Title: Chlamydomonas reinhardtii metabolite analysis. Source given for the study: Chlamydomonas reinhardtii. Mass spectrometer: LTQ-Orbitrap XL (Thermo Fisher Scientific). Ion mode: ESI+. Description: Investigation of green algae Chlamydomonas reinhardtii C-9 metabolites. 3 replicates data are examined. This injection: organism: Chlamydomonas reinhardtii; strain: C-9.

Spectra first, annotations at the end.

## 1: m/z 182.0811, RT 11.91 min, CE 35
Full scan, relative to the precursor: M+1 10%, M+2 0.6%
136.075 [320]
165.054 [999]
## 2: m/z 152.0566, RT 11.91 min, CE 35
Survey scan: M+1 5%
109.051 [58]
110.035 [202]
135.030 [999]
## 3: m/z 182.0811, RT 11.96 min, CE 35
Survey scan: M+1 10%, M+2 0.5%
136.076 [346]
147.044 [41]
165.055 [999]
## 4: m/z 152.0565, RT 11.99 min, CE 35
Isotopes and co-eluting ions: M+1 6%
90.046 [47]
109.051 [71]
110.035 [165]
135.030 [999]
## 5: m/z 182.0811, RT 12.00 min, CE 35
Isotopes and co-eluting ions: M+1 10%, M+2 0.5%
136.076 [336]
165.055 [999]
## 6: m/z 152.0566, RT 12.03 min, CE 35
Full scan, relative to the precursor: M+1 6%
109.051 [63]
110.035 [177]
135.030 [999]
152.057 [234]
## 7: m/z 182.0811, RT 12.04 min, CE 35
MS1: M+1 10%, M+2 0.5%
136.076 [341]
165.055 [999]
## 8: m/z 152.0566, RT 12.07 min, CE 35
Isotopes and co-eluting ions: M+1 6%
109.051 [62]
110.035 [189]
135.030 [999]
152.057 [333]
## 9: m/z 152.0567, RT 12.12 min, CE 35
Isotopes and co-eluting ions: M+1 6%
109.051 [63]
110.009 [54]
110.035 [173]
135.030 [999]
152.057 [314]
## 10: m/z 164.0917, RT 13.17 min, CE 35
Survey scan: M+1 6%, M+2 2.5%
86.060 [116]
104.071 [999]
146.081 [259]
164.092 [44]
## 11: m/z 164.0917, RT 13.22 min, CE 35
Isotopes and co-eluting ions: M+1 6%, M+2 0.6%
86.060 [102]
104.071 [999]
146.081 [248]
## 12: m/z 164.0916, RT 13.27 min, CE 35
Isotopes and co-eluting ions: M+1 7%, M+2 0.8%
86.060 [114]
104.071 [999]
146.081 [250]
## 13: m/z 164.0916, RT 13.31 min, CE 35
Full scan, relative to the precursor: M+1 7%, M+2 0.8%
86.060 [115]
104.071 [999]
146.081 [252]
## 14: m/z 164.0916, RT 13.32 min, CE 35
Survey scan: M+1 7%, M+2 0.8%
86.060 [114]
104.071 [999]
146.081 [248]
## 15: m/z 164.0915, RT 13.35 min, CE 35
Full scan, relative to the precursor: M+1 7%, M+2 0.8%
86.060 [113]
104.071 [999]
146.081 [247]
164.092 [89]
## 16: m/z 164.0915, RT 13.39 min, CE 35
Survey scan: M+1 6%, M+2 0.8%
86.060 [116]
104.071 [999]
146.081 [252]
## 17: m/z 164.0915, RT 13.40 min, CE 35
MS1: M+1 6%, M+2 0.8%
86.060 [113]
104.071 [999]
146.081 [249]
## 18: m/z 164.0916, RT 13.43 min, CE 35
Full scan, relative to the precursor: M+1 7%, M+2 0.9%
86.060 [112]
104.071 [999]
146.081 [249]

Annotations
1 (182.0811): C9H12NO3+; most likely C9H11NO3 as [M+H]+. No structure assigned.
Chance of each structure for C9H11NO3 [M+H]+: Tyrosine, NC(Cc1ccc(O)cc1)C(=O)O 0.34 | something else 0.66
Peaks: 136.075 C8H10NO+ loss of CH2O2 | 165.054 C9H9O3+ loss of NH3
2 (152.0566): Composition C5H6N5O+; not identified further. Class: Imidazopyrimidines. Confidence 1.00.
Peaks: 109.051 C4H5N4+ loss of HNCO | 110.035 C4H4N3O+ loss of CH2N2 | 135.030 C5H3N4O+ loss of NH3
3 (182.0811): C9H12NO3+; most likely C9H11NO3 as [M+H]+. No structure assigned.
Chance of each structure for C9H11NO3 [M+H]+: Tyrosine, NC(Cc1ccc(O)cc1)C(=O)O 0.34 | 2-[(2-hydroxyphenyl)methylamino]acetic acid, O=C(O)CNCc1ccccc1O 0.03 | something else 0.63
Peaks: 136.076 C8H10NO+ loss of CH2O2 | 147.044 C9H7O2+ loss of H2O + NH3 | 165.055 C9H9O3+ loss of NH3
4 (152.0565): Composition C5H6N5O+; not identified further. Confidence 1.00.
Peaks: 109.051 C4H5N4+ loss of HNCO | 110.035 C4H4N3O+ loss of CH2N2 | 135.030 C5H3N4O+ loss of NH3
5 (182.0811): C9H12NO3+; most likely C9H11NO3 as [M+H]+. No structure assigned. Confidence 0.84.
Chance of each structure for C9H11NO3 [M+H]+: Tyrosine, NC(Cc1ccc(O)cc1)C(=O)O 0.34 | something else 0.66
Peaks: 136.076 C8H10NO+ loss of CH2O2 | 165.055 C9H9O3+ loss of NH3
6 (152.0566): Composition C5H6N5O+; not identified further. Class: Imidazopyrimidines. Confidence 1.00.
Peaks: 109.051 C4H5N4+ loss of HNCO | 110.035 C4H4N3O+ loss of CH2N2 | 135.030 C5H3N4O+ loss of NH3 | 152.057 C5H6N5O+ (precursor)
7 (182.0811): C9H12NO3+; most likely C9H11NO3 as [M+H]+. No structure assigned. Confidence 0.82.
Chance of each structure for C9H11NO3 [M+H]+: Tyrosine, NC(Cc1ccc(O)cc1)C(=O)O 0.34 | something else 0.66
Peaks: 136.076 C8H10NO+ loss of CH2O2 | 165.055 C9H9O3+ loss of NH3
8 (152.0566): Composition C5H6N5O+; not identified further. Class: Imidazopyrimidines.
Peaks: 109.051 C4H5N4+ loss of HNCO | 110.035 C4H4N3O+ loss of CH2N2 | 135.030 C5H3N4O+ loss of NH3 | 152.057 C5H6N5O+ (precursor)
9 (152.0567): Composition C5H6N5O+; not identified further. Class: Imidazopyrimidines. Confidence 1.00.
Peaks: 109.051 C4H5N4+ loss of HNCO | 110.035 C4H4N3O+ loss of CH2N2 | 135.030 C5H3N4O+ loss of NH3 | 152.057 C5H6N5O+ (precursor)
10 (164.0917): C6H14NO4+; most likely C6H13NO4 as [M+H]+. No structure assigned. Confidence 0.99.
Chance of each structure for C6H13NO4 [M+H]+: 3-(2,3-dihydroxypropylamino)propanoic acid, O=C(O)CCNCC(O)CO 0.15 | [bis(2-hydroxyethyl)amino] acetate, CC(=O)ON(CCO)CCO 0.08 | something else 0.77
Peaks: 86.060 C4H8NO+ loss of C2H6O3 | 104.071 C4H10NO2+ loss of C2H4O2 | 146.081 C6H12NO3+ loss of H2O | 164.092 C6H14NO4+ (precursor)
11 (164.0917): C6H14NO4+; most likely C6H13NO4 as [M+H]+. No structure assigned. Class: Carboxylic acids and derivatives.
Chance of each structure for C6H13NO4 [M+H]+: 3-(2,3-dihydroxypropylamino)propanoic acid, O=C(O)CCNCC(O)CO 0.15 | [bis(2-hydroxyethyl)amino] acetate, CC(=O)ON(CCO)CCO 0.08 | something else 0.77
Peaks: 86.060 C4H8NO+ loss of C2H6O3 | 104.071 C4H10NO2+ loss of C2H4O2 | 146.081 C6H12NO3+ loss of H2O
12 (164.0916): C6H14NO4+; most likely C6H13NO4 as [M+H]+. No structure assigned. Class: Carboxylic acids and derivatives.
Chance of each structure for C6H13NO4 [M+H]+: 3-(2,3-dihydroxypropylamino)propanoic acid, O=C(O)CCNCC(O)CO 0.15 | [bis(2-hydroxyethyl)amino] acetate, CC(=O)ON(CCO)CCO 0.08 | something else 0.77
Peaks: 86.060 C4H8NO+ loss of C2H6O3 | 104.071 C4H10NO2+ loss of C2H4O2 | 146.081 C6H12NO3+ loss of H2O
13 (164.0916): C6H14NO4+; most likely C6H13NO4 as [M+H]+. No structure assigned. Class: Carboxylic acids and derivatives. Confidence 0.99.
Chance of each structure for C6H13NO4 [M+H]+: 3-(2,3-dihydroxypropylamino)propanoic acid, O=C(O)CCNCC(O)CO 0.15 | [bis(2-hydroxyethyl)amino] acetate, CC(=O)ON(CCO)CCO 0.08 | something else 0.77
Peaks: 86.060 C4H8NO+ loss of C2H6O3 | 104.071 C4H10NO2+ loss of C2H4O2 | 146.081 C6H12NO3+ loss of H2O
14 (164.0916): C6H14NO4+; most likely C6H13NO4 as [M+H]+. No structure assigned. Class: Carboxylic acids and derivatives. Confidence 0.99.
Chance of each structure for C6H13NO4 [M+H]+: 3-(2,3-dihydroxypropylamino)propanoic acid, O=C(O)CCNCC(O)CO 0.15 | [bis(2-hydroxyethyl)amino] acetate, CC(=O)ON(CCO)CCO 0.08 | something else 0.77
Peaks: 86.060 C4H8NO+ loss of C2H6O3 | 104.071 C4H10NO2+ loss of C2H4O2 | 146.081 C6H12NO3+ loss of H2O
15 (164.0915): C6H14NO4+; most likely C6H13NO4 as [M+H]+. No structure assigned. Class: Carboxylic acids and derivatives.
Chance of each structure for C6H13NO4 [M+H]+: 3-(2,3-dihydroxypropylamino)propanoic acid, O=C(O)CCNCC(O)CO 0.15 | [bis(2-hydroxyethyl)amino] acetate, CC(=O)ON(CCO)CCO 0.08 | something else 0.77
Peaks: 86.060 C4H8NO+ loss of C2H6O3 | 104.071 C4H10NO2+ loss of C2H4O2 | 146.081 C6H12NO3+ loss of H2O | 164.092 C6H14NO4+ (precursor)
16 (164.0915): C6H14NO4+; most likely C6H13NO4 as [M+H]+. No structure assigned. Class: Carboxylic acids and derivatives. Confidence 0.99.
Chance of each structure for C6H13NO4 [M+H]+: 3-(2,3-dihydroxypropylamino)propanoic acid, O=C(O)CCNCC(O)CO 0.15 | [bis(2-hydroxyethyl)amino] acetate, CC(=O)ON(CCO)CCO 0.08 | something else 0.77
Peaks: 86.060 C4H8NO+ loss of C2H6O3 | 104.071 C4H10NO2+ loss of C2H4O2 | 146.081 C6H12NO3+ loss of H2O
17 (164.0915): C6H14NO4+; most likely C6H13NO4 as [M+H]+. No structure assigned. Class: Carboxylic acids and derivatives. Confidence 0.99.
Chance of each structure for C6H13NO4 [M+H]+: 3-(2,3-dihydroxypropylamino)propanoic acid, O=C(O)CCNCC(O)CO 0.15 | [bis(2-hydroxyethyl)amino] acetate, CC(=O)ON(CCO)CCO 0.08 | something else 0.77
Peaks: 86.060 C4H8NO+ loss of C2H6O3 | 104.071 C4H10NO2+ loss of C2H4O2 | 146.081 C6H12NO3+ loss of H2O
18 (164.0916): C6H14NO4+; most likely C6H13NO4 as [M+H]+. No structure assigned. Class: Carboxylic acids and derivatives.
Chance of each structure for C6H13NO4 [M+H]+: 3-(2,3-dihydroxypropylamino)propanoic acid, O=C(O)CCNCC(O)CO 0.15 | [bis(2-hydroxyethyl)amino] acetate, CC(=O)ON(CCO)CCO 0.08 | something else 0.77
Peaks: 86.060 C4H8NO+ loss of C2H6O3 | 104.071 C4H10NO2+ loss of C2H4O2 | 146.081 C6H12NO3+ loss of H2O
